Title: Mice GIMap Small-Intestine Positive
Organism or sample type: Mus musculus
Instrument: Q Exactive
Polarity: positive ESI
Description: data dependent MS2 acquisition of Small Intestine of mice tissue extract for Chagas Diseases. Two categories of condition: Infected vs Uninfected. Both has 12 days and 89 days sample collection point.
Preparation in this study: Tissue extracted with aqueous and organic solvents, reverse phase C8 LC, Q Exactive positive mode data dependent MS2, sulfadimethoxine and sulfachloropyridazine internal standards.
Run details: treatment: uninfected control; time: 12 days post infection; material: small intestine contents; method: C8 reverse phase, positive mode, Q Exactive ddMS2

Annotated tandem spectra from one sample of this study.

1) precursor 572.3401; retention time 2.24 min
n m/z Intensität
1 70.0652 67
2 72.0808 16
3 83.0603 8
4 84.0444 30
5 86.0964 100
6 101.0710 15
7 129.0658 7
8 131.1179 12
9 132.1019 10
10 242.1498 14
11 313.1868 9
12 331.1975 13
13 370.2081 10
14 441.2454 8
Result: Likely formula C25H45N7O8 ([M+H]+, ion C25H46N7O8+).
Peak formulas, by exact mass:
  70.0652 C4H8N+
  72.0808 C4H10N+
  83.0603 C4H7N2+
  84.0444 C4H6NO+
  86.0964 C5H12N+
  101.0710 C4H9N2O+
  129.0658 C5H9N2O2+
  131.1179 C6H15N2O+
  132.1019 C6H14NO2+
  242.1498 C11H20N3O3+
  331.1975 C14H27N4O5+
  370.2081 C16H28N5O5+
  441.2454 C19H33N6O6+

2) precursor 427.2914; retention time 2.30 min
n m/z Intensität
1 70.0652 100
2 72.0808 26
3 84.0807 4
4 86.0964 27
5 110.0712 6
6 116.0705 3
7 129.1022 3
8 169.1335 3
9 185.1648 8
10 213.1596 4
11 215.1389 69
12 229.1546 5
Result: Likely formula C21H38N4O5 ([M+H]+, ion C21H39N4O5+). Likely class: Polypeptides.
Peak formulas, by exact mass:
  70.0652 C4H8N+
  72.0808 C4H10N+
  86.0964 C5H12N+
  110.0712 C5H8N3+
  185.1648 C10H21N2O+
  215.1389 C10H19N2O3+
  229.1546 C11H21N2O3+
Structure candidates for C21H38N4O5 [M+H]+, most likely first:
  CC(C)CC(NC(=O)C(N)C(C)C)C(=O)N1CCCC1C(=O)NC(C(=O)O)C(C)C, p=0.15
  CCC(C)C(NC(=O)C(N)C(C)C)C(=O)N1CCCC1C(=O)NC(C(=O)O)C(C)C (in silico), p=0.07
  not listed, p=0.78

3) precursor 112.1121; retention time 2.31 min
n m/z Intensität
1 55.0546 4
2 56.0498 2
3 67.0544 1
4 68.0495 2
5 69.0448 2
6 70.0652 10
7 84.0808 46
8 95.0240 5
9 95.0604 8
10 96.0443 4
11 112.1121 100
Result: The ion is C7H14N+.
Peak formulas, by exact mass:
  55.0546 C4H7+ loss of C3H7N
  70.0652 C4H8N+ loss of C3H6
  84.0808 C5H10N+ loss of C2H4
  112.1121 C7H14N+ (precursor)

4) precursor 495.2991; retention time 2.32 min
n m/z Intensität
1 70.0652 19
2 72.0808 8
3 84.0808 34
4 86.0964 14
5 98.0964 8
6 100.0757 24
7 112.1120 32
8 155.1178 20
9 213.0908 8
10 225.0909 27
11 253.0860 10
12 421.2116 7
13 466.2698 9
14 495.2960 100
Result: Likely formula C28H38N4O4 ([M+H]+, ion C28H39N4O4+). Likely class: Macrolactams.
Peak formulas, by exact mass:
  70.0652 C4H8N+
  72.0808 C4H10N+
  84.0808 C5H10N+
  86.0964 C5H12N+
  98.0964 C6H12N+
  100.0757 C5H10NO+
  112.1120 C7H14N+
  155.1178 C8H15N2O+
  213.0908 C14H13O2+
  225.0909 C15H13O2+
  253.0860 C16H13O3+
  421.2116 C25H29N2O4+ loss of C3H10N2
  466.2698 C27H36N3O4+ loss of CH3N
  495.2960 C28H39N4O4+ (precursor)
Structure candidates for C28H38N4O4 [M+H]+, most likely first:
  O=C1CC2NCCCNCCCCN(CCCN1)C(=O)CCc1ccc(O)c(c1)Oc1ccc2cc1 (in silico), p=0.17
  O=C1CC2NCCCNCCCCN(CCCN1)C(=O)C(Cc1ccc(O)cc1)c1cc2ccc1O (in silico), p=0.03
  not listed, p=0.80

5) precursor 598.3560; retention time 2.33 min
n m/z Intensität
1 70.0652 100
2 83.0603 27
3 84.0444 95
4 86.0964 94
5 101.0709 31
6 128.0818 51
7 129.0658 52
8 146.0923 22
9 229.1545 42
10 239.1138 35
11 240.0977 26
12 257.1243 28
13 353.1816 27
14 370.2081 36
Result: Likely formula C27H47N7O8 ([M+H]+, ion C27H48N7O8+). Likely class: Polypeptides.
Peak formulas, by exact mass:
  70.0652 C4H8N+
  83.0603 C4H7N2+
  84.0444 C4H6NO+
  86.0964 C5H12N+
  101.0709 C4H9N2O+
  128.0818 C5H10N3O+
  129.0658 C5H9N2O2+
  146.0923 C5H12N3O2+
  229.1545 C11H21N2O3+
  239.1138 C10H15N4O3+
  240.0977 C10H14N3O4+
  257.1243 C10H17N4O4+
  353.1816 C16H25N4O5+
  370.2081 C16H28N5O5+
Structure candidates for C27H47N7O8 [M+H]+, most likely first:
  CC(C)CC(NC(=O)C(CCC(N)=O)NC(=O)C(N)CCC(N)=O)C(=O)NC(CC(C)C)C(=O)N1CCCC1C(=O)O (in silico), p=0.07
  CCC(C)C(NC(=O)C(CCC(N)=O)NC(=O)C(N)CCC(N)=O)C(=O)NC(CC(C)C)C(=O)N1CCCC1C(=O)O (in silico), p=0.07
  not listed, p=0.86

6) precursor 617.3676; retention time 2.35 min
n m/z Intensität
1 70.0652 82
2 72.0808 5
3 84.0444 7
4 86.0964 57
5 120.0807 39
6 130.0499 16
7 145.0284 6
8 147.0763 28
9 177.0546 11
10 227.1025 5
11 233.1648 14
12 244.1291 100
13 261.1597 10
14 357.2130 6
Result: Likely formula C31H48N6O7 ([M+H]+, ion C31H49N6O7+). Likely class: Polypeptides.
Peak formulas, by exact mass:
  70.0652 C4H8N+
  72.0808 C4H10N+
  84.0444 C4H6NO+
  86.0964 C5H12N+
  120.0807 C8H10N+
  130.0499 C5H8NO3+
  145.0284 C9H5O2+
  147.0763 C5H11N2O3+
  177.0546 C10H9O3+
  227.1025 C10H15N2O4+
  233.1648 C14H21N2O+
  244.1291 C10H18N3O4+
  261.1597 C15H21N2O2+
  357.2130 C16H29N4O5+

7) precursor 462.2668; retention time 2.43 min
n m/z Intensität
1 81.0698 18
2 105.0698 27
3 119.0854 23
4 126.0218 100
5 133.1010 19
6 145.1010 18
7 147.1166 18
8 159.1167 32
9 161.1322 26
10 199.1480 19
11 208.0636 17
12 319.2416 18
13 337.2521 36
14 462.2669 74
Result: Tentative composition C26H40NO4S+. May be an in-source fragment.
Peak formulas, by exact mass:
  81.0698 C6H9+
  105.0698 C8H9+
  119.0854 C9H11+
  126.0218 C2H8NO3S+
  133.1010 C10H13+
  145.1010 C11H13+
  147.1166 C11H15+
  159.1167 C12H15+
  161.1322 C12H17+
  199.1480 C15H19+
  208.0636 C7H14NO4S+
  319.2416 C24H31+
  337.2521 C24H33O+
  462.2669 C26H40NO4S+ (precursor)

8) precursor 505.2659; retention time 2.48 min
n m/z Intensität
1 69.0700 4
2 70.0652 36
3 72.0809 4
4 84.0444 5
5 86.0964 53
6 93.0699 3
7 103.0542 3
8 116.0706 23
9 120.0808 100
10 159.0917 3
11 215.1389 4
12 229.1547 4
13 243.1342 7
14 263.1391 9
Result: The ion is C25H37N4O7+. Likely class: Carboxylic acids and derivatives.
Peak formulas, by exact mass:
  70.0652 C4H8N+
  84.0444 C4H6NO+
  86.0964 C5H12N+
  116.0706 C5H10NO2+
  120.0808 C8H10N+
  229.1547 C11H21N2O3+
  243.1342 C11H19N2O4+
  263.1391 C14H19N2O3+
